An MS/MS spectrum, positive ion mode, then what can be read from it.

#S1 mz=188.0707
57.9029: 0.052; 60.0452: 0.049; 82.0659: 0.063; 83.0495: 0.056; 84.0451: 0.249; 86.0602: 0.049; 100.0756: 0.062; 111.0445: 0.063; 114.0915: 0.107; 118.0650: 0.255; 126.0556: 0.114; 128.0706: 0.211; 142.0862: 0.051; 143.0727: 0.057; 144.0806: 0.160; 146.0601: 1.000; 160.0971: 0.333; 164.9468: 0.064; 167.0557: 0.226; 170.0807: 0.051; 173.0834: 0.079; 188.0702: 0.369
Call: Composition C11H10NO2+; not identified further. Observed at 1.8 min.

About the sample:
Source given for the study: environmental samples
Mass spectrometer: Q Exactive
Study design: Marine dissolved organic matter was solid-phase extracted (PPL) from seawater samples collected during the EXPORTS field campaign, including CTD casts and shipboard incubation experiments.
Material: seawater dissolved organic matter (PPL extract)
Method: LC-MS/MS positive mode, Q Exactive
Setting: CTD cast seawater
Project: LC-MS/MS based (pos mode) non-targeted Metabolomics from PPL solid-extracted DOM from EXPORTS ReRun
